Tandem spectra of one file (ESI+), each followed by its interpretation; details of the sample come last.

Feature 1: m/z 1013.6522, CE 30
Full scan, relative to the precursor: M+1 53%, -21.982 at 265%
pico 459.2490 intens. 100
pico 104.1075 intens. 84 (C5H14NO+)
pico 518.3225 intens. 48
pico 86.0970 intens. 18 (C5H12N+)
pico 146.9820 intens. 15 (C2H5NaO4P+)
pico 313.2720 intens. 10
pico 414.2783 intens. 6
pico 789.8641 intens. 6
pico 147.1282 intens. 5
Annotation: Ion formula C48H100N2NaO14P2+; adduct and structure open. Likely class: Glycerophospholipids. Estimated probability 0.99. Elutes at 1.4 min.

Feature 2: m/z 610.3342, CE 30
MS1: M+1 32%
pico 425.3263 intens. 100 (C25H45O5+)
pico 85.0292 intens. 54 (C4H5O2+)
pico 57.0708 intens. 16 (C4H9+)
pico 71.0864 intens. 14 (C5H11+)
pico 109.1018 intens. 10 (C8H13+)
pico 85.1020 intens. 10 (C6H13+)
pico 81.0706 intens. 9 (C6H9+)
pico 159.0653 intens. 7 (C7H11O4+)
pico 95.0864 intens. 7 (C7H11+)
pico 386.1867 intens. 6
pico 155.0103 intens. 6 (C3H8O5P+)
pico 341.3041 intens. 6
pico 123.1178 intens. 6 (C9H15+)
pico 510.7086 intens. 6
Annotation: Ion formula C28H53NO11P+; adduct and structure open. Likely class: Glycerophospholipids. Estimated probability 0.98. Elutes at 1.5 min.

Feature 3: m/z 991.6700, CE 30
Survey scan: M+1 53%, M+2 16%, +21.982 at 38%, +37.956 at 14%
pico 184.0733 intens. 100 (C5H15NO4P+)
pico 104.1075 intens. 90 (C5H14NO+)
pico 496.3394 intens. 67
pico 478.3294 intens. 13 (C24H49NO6P+)
pico 86.0973 intens. 9 (C5H12N+)
Annotation: Ion formula C48H101N2O14P2+; adduct and structure open. Likely class: Glycerophospholipids. Estimated probability 0.98. Elutes at 1.4 min.

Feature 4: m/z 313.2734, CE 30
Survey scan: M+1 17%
pico 91.0550 intens. 100 (C7H7+)
pico 149.0237 intens. 51
pico 313.2739 intens. 46 (C19H37O3+ (precursor))
pico 71.0863 intens. 35 (C5H11+)
pico 57.0709 intens. 28 (C4H9+)
pico 95.0863 intens. 25 (C7H11+)
pico 57.0344 intens. 23 (C3H5O+)
pico 85.1017 intens. 22 (C6H13+)
pico 298.0117 intens. 19
pico 284.8511 intens. 17
pico 109.1017 intens. 16 (C8H13+)
pico 115.0003 intens. 15
pico 185.9418 intens. 15
pico 149.1243 intens. 14
Annotation: Ion formula C19H37O3+; adduct and structure open. Estimated probability 0.92. Elutes at 1.4 min.

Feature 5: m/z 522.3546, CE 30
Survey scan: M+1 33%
pico 184.0734 intens. 100 (C5H15NO4P+)
pico 86.0973 intens. 6 (C5H12N+)
Annotation: Ion formula C26H53NO7P+; adduct and structure open. Likely class: Glycerophospholipids. Estimated probability 1.00. Elutes at 1.4 min.

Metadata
Source: Homo sapiens
Acquired on: Thermo Q Exactive Orbitrap
Sample metadata: extract: methanol; material: whole blood; method: reversed-phase C18, positive mode; clinical group: MSUD after liver transplant; sample source: Whole blood; disease state: Pool of MSUD with transplant
Project: Untargeted lipidomics characterization of blood samples from patients with maple syrup urine disease (MSUD) in comparison to healthy controls
